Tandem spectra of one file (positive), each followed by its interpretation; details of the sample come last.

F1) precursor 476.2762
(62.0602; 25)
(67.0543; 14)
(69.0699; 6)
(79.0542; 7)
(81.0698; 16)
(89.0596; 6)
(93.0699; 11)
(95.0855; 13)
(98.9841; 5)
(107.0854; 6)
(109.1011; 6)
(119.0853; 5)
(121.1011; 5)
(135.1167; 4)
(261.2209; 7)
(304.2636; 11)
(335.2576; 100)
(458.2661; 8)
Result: Fragments are those of a lysophosphatidylethanolamine. Mass fits LPE 18:3, C23H42NO7P, as [M+H]+. Double-bond position and branching are not determined. It comes off at 12.3 min.
Peak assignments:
62.0602 C2H8NO+
67.0543 C5H7+
69.0699 C5H9+
79.0542 C6H7+
81.0698 C6H9+
89.0596 C4H9O2+
93.0699 C7H9+
95.0855 C7H11+
98.9841 H4O4P+
107.0854 C8H11+
109.1011 C8H13+
119.0853 C9H11+
121.1011 C9H13+
135.1167 C10H15+
261.2209 C18H29O+
304.2636 C20H34NO+
335.2576 C21H35O3+
458.2661 C23H41NO6P+

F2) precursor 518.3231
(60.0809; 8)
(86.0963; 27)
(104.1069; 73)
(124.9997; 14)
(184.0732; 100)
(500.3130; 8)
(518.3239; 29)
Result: [M+H]+ of LPC 18:3, C26H48NO7P (rule-based lipid annotation). It comes off at 12.4 min.
Peak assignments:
60.0809 C3H10N+
86.0963 C5H12N+
104.1069 C5H14NO+
124.9997 C2H6O4P+
184.0732 C5H15NO4P+
500.3130 C26H47NO6P+
518.3239 C26H49NO7P+ (precursor)

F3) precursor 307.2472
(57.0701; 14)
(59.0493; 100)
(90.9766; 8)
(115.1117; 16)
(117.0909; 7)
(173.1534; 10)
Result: Ion C16H35O5+, likely [M+H]+ of C16H34O5; structure open. Class: Organooxygen compounds. It comes off at 12.4 min.
Peak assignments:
57.0701 C4H9+
59.0493 C3H7O+
115.1117 C7H15O+
117.0909 C6H13O2+
173.1534 C10H21O2+
Structure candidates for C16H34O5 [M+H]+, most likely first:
CCCCOCC(C)OCC(C)OCC(C)OCC(C)O (0.30)
3-[3-[3-(3-butoxypropoxy)propoxy]propoxy]propan-1-ol, CCCCOCCCOCCCOCCCOCCCO (0.24)
2-[2-[2-(2-butoxypropoxy)propoxy]propoxy]propan-1-ol, CCCCOC(C)COC(C)COC(C)COC(C)CO (0.05)
other (0.41)

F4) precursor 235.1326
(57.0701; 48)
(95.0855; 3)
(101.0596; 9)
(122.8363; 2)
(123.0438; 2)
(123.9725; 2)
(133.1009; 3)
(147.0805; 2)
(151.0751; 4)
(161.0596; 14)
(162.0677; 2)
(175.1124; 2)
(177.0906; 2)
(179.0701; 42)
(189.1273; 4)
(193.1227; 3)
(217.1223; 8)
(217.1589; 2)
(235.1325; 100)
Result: Composition C14H19O3+; not identified further. It comes off at 12.5 min.
Peak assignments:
57.0701 C4H9+
95.0855 C7H11+
101.0596 C5H9O2+
123.0438 C7H7O2+
133.1009 C10H13+
147.0805 C10H11O+
151.0751 C9H11O2+
161.0596 C10H9O2+
175.1124 C12H15O+
177.0906 C11H13O2+
179.0701 C10H11O3+
189.1273 C13H17O+
193.1227 C12H17O2+
217.1223 C14H17O2+
235.1325 C14H19O3+ (precursor)

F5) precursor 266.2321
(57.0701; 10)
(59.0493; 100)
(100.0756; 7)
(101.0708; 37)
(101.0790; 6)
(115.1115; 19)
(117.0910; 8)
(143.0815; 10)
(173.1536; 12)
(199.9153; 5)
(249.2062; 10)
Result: Ion C13H32NO4+, likely [M+NH4]+ of C13H28O4; structure open. Class: Organooxygen compounds. It comes off at 12.6 min.
Peak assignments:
57.0701 C4H9+
59.0493 C3H7O+
115.1115 C7H15O+
117.0910 C6H13O2+
173.1536 C10H21O2+
249.2062 C13H29O4+
Structure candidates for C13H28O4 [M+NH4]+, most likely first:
3-[3-(3-butoxypropoxy)propoxy]propan-1-ol, CCCCOCCCOCCCOCCCO (0.47)
Tri(propylene glycol) butyl ether, CCCCOCC(C)OCC(C)OCC(C)O (0.14)
2-[2-(2-butoxypropoxy)propoxy]propan-1-ol, CCCCOC(C)COC(C)COC(C)CO (0.05)
other (0.34)

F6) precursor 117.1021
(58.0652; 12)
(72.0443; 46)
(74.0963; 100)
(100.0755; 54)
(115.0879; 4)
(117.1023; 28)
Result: Composition C5H13N2O+; not identified further. Class: Organic carbonic acids and derivatives. It comes off at 13.0 min.
Peak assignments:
58.0652 C3H8N+
72.0443 C3H6NO+
74.0963 C4H12N+
100.0755 C5H10NO+
117.1023 C5H13N2O+ (precursor)

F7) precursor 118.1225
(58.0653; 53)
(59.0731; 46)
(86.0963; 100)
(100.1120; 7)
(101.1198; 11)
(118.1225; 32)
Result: Composition C6H16NO+; not identified further. It comes off at 13.0 min.
Peak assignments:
58.0653 C3H8N+
86.0963 C5H12N+
100.1120 C6H14N+
118.1225 C6H16NO+ (precursor)

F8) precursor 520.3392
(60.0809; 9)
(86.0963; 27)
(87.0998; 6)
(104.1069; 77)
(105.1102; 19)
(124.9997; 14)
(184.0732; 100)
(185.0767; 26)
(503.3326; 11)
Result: Fragments are those of a lysophosphatidylcholine. Mass fits LPC 18:2, C26H50NO7P, as [M+H]+. It comes off at 13.2 min.
Peak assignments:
60.0809 C3H10N+
86.0963 C5H12N+
104.1069 C5H14NO+
124.9997 C2H6O4P+
184.0732 C5H15NO4P+

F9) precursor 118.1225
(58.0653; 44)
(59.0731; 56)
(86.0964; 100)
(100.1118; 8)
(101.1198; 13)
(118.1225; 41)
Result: Composition C6H16NO+; not identified further. It comes off at 13.4 min.
Peak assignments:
58.0653 C3H8N+
86.0964 C5H12N+
100.1118 C6H14N+
118.1225 C6H16NO+ (precursor)

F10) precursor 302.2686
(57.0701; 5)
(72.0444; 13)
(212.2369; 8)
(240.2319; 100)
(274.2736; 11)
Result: Ion C17H36NO3+, likely [M+H]+ of C17H35NO3; structure open. It comes off at 14.0 min.
Peak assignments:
57.0701 C4H9+
72.0444 C3H6NO+
212.2369 C14H30N+
240.2319 C15H30NO+
274.2736 C16H36NO2+

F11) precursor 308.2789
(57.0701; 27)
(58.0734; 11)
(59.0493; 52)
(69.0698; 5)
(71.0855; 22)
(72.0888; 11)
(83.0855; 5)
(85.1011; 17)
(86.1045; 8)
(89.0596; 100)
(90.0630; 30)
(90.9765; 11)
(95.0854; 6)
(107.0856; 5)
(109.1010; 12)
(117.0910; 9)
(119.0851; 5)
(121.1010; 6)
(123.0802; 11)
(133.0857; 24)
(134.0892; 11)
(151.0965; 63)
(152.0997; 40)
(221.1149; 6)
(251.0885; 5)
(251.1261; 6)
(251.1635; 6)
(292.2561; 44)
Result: Ion C16H38NO4+, likely [M+NH4]+ of C16H34O4; structure open. Class: Organooxygen compounds. It comes off at 14.0 min.
Peak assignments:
57.0701 C4H9+
59.0493 C3H7O+
69.0698 C5H9+
71.0855 C5H11+
83.0855 C6H11+
85.1011 C6H13+
95.0854 C7H11+
107.0856 C8H11+
109.1010 C8H13+
117.0910 C6H13O2+
119.0851 C9H11+
121.1010 C9H13+
123.0802 C8H11O+
151.0965 C6H15O4+
Structure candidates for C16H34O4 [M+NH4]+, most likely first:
2-[2-(2-decoxyethoxy)ethoxy]ethanol, CCCCCCCCCCOCCOCCOCCO (0.25)
other (0.75)

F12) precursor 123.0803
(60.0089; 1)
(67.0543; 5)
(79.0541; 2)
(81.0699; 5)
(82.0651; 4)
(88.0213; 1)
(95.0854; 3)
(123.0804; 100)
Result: Ion C8H11O+, likely [M+H]+ of C8H10O; structure open. Class: Phenols. It comes off at 14.0 min.
Peak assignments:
67.0543 C5H7+
79.0541 C6H7+
81.0699 C6H9+
95.0854 C7H11+
123.0804 C8H11O+ (precursor)
Structure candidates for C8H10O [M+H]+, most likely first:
3,4-Xylenol, Cc1ccc(O)cc1C (0.08)
2,6-Xylenol, Cc1cccc(C)c1O (0.06)
4-Ethylphenol, CCc1ccc(O)cc1 (0.05)
2,4-dimethylphenol, Cc1ccc(O)c(C)c1 (0.04)
2,3-dimethylphenol, Cc1cccc(O)c1C (0.04)
other (0.73)

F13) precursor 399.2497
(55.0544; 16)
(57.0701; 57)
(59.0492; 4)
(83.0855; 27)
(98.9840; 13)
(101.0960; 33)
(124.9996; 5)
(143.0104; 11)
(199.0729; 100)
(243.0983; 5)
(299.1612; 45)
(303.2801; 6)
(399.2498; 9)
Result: C18H39O7P, seen as [M+H]+; assigned to Tri(butoxyethyl)phosphate, CCCCOCCOP(=O)(OCCOCCCC)OCCOCCCC. It comes off at 14.1 min.
Peak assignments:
55.0544 C4H7+
57.0701 C4H9+ from *CCCC
59.0492 C3H7O+
83.0855 C6H11+
98.9840 H4O4P+
101.0960 C6H13O+ from *CCOCCCC
124.9996 C2H6O4P+
143.0104 C2H8O5P+
199.0729 C6H16O5P+
243.0983 C8H20O6P+
299.1612 C12H28O6P+ from *OP(=O)(OCCOCCCC)OCCOCCCC
399.2498 C18H40O7P+ (precursor)
Structure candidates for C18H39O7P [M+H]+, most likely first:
Tri(butoxyethyl)phosphate, CCCCOCCOP(=O)(OCCOCCCC)OCCOCCCC (0.97)
other (0.03)

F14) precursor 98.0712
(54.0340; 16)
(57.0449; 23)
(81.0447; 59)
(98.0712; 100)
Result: Composition C4H8N3+; not identified further. It comes off at 14.1 min.
Peak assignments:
54.0340 C3H4N+
57.0449 C2H5N2+
81.0447 C4H5N2+
98.0712 C4H8N3+ (precursor)

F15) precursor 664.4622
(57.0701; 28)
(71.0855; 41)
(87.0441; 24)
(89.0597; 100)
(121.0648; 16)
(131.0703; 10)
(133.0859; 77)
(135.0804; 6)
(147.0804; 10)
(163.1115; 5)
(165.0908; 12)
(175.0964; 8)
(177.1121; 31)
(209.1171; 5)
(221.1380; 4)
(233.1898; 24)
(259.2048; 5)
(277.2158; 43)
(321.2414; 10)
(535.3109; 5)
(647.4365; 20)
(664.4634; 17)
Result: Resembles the [M+NH4]+ spectrum of Nonoxynol-9 (CCCCCCCCCc1ccc(OCCOCCOCCOCCOCCOCCOCCOCCOCCO)cc1, m/z 634.4525); the precursor differs by +CH2O. Likely C34H62O11, observed as [M+NH4]+. Treat the relationship as a lead only. It comes off at 14.1 min.
Peak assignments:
57.0701 C4H9+
71.0855 C5H11+
87.0441 C4H7O2+
89.0597 C4H9O2+
121.0648 C8H9O+
131.0703 C6H11O3+
133.0859 C6H13O3+
135.0804 C9H11O+
147.0804 C10H11O+
163.1115 C11H15O+
165.0908 C10H13O2+
175.0964 C8H15O4+
177.1121 C8H17O4+
209.1171 C12H17O3+
221.1380 C10H21O5+
277.2158 C18H29O2+
321.2414 C20H33O3+
647.4365 C34H63O11+
664.4634 C34H66NO11+ (precursor)

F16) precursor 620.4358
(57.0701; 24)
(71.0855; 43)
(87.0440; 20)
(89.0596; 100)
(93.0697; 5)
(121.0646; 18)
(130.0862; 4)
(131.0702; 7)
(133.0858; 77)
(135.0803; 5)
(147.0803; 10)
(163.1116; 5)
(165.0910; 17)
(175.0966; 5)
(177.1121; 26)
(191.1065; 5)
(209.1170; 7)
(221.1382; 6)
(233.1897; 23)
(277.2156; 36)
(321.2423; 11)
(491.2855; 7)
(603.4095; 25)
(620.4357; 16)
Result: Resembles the [M+NH4]+ spectrum of Nonoxynol-9 (CCCCCCCCCc1ccc(OCCOCCOCCOCCOCCOCCOCCOCCOCCO)cc1, m/z 634.4525); the precursor differs by -CH2. So [M+NH4]+ of C32H58O10. Likely change: one CH2 fewer (demethylated form or lower homolog). It comes off at 14.2 min.
Peak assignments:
57.0701 C4H9+
71.0855 C5H11+
87.0440 C4H7O2+
89.0596 C4H9O2+
93.0697 C7H9+
121.0646 C8H9O+
131.0702 C6H11O3+
133.0858 C6H13O3+
135.0803 C9H11O+
147.0803 C10H11O+
163.1116 C11H15O+
165.0910 C10H13O2+
175.0966 C8H15O4+
177.1121 C8H17O4+
191.1065 C12H15O2+
209.1170 C12H17O3+
221.1382 C10H21O5+
233.1897 C16H25O+
277.2156 C18H29O2+
321.2423 C20H33O3+
491.2855 C24H43O10+
603.4095 C32H59O10+
620.4357 C32H62NO10+ (precursor)

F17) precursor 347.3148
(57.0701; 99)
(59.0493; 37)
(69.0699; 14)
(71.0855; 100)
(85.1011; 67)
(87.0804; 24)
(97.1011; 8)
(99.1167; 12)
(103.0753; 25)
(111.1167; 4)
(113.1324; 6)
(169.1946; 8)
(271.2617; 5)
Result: Ion C20H43O4+, likely [M+H]+ of C20H42O4; structure open. It comes off at 14.2 min.
Peak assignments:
57.0701 C4H9+
59.0493 C3H7O+
69.0699 C5H9+
71.0855 C5H11+
85.1011 C6H13+
87.0804 C5H11O+
97.1011 C7H13+
99.1167 C7H15+
103.0753 C5H11O2+
111.1167 C8H15+
113.1324 C8H17+
169.1946 C12H25+

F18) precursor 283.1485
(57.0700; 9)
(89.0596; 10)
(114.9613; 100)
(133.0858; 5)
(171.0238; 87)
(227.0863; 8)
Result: Ion C12H28O3PS+, likely [M+H]+ of C12H27O3PS; structure open. It comes off at 14.3 min.
Peak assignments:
57.0700 C4H9+
114.9613 H4O3PS+
171.0238 C4H12O3PS+
227.0863 C8H20O3PS+
Structure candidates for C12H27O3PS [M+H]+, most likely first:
CCCCOP(=S)(OCCCC)OCCCC (0.12)
1-[butoxy(butylsulfanyl)phosphoryl]oxybutane, CCCCOP(=O)(OCCCC)SCCCC (0.10)
CC(C)COP(=O)(OCC(C)C)SCC(C)C (0.05)
other (0.73)

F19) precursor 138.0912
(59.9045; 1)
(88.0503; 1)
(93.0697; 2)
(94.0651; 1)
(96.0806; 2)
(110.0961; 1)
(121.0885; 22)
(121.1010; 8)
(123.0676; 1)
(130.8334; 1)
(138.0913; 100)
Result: Composition C8H12NO+; not identified further. It comes off at 14.3 min.
Peak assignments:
93.0697 C7H9+
94.0651 C6H8N+
96.0806 C6H10N+
110.0961 C7H12N+
121.0885 C8H11N+•
138.0913 C8H12NO+ (precursor)
Structure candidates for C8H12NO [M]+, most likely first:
1-hydroxy-3,4,5-trimethylpyridin-1-ium, Cc1c[n+](O)cc(C)c1C (0.24)
1-hydroxy-2,4,6-trimethylpyridin-1-ium, Cc1cc(C)[n+](O)c(C)c1 (0.08)
1-hydroxy-2,3,4-trimethylpyridin-1-ium, Cc1cc[n+](O)c(C)c1C (0.05)
1-hydroxy-2,4,5-trimethylpyridin-1-ium, Cc1cc(C)[n+](O)cc1C (0.04)
other (0.59)

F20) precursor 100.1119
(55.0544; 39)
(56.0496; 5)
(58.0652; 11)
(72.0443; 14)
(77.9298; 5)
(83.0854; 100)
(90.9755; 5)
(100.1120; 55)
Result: Ion C6H14N+, likely [M+H]+ of C6H13N; structure open. It comes off at 14.4 min.
Peak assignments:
55.0544 C4H7+
56.0496 C3H6N+
58.0652 C3H8N+
83.0854 C6H11+
100.1120 C6H14N+ (precursor)
Structure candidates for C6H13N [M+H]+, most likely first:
Cyclohexylamine, NC1CCCCC1 (0.31)
CC1CCCCN1 (0.05)
other (0.64)

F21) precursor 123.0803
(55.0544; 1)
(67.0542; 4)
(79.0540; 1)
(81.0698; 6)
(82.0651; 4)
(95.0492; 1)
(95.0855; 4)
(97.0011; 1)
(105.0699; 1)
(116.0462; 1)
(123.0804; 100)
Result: Ion C8H11O+, likely [M+H]+ of C8H10O; structure open. It comes off at 14.4 min.
Peak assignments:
55.0544 C4H7+
67.0542 C5H7+
79.0540 C6H7+
81.0698 C6H9+
95.0492 C6H7O+
95.0855 C7H11+
105.0699 C8H9+
123.0804 C8H11O+ (precursor)
Structure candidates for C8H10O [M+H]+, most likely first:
4-Ethylphenol, CCc1ccc(O)cc1 (0.09)
2-Phenylethanol, OCCc1ccccc1 (0.04)
2-Ethylphenol, CCc1ccccc1O (0.03)
2-Methylbenzyl alcohol, Cc1ccccc1CO (0.03)
other (0.81)

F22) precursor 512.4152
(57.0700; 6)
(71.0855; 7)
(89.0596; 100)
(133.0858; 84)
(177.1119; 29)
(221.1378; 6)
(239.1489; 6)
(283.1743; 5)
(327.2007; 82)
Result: Ion C26H58NO8+, likely [M+NH4]+ of C26H54O8; structure open. It comes off at 14.7 min.
Peak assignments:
57.0700 C4H9+
71.0855 C5H11+
89.0596 C4H9O2+
133.0858 C6H13O3+
177.1119 C8H17O4+
221.1378 C10H21O5+
239.1489 C10H23O6+
283.1743 C12H27O7+
327.2007 C14H31O8+
Structure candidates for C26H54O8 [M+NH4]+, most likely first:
Dodecylheptaglycol, CCCCCCCCCCCCOCCOCCOCCOCCOCCOCCOCCO (0.30)
CCCCCCCCCCC(C)OCCOCCOCCOCCOCCOCCOCCO (in silico) (0.05)
other (0.65)

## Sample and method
Species: Komagataella phaffii
Instrument: Q Exactive HF
Method: reverse phase, positive mode, DDA, Q Exactive HF
Data set: Komagataella phaffii metabolites RP ACN
Keywords: yeast, RP, metabolites
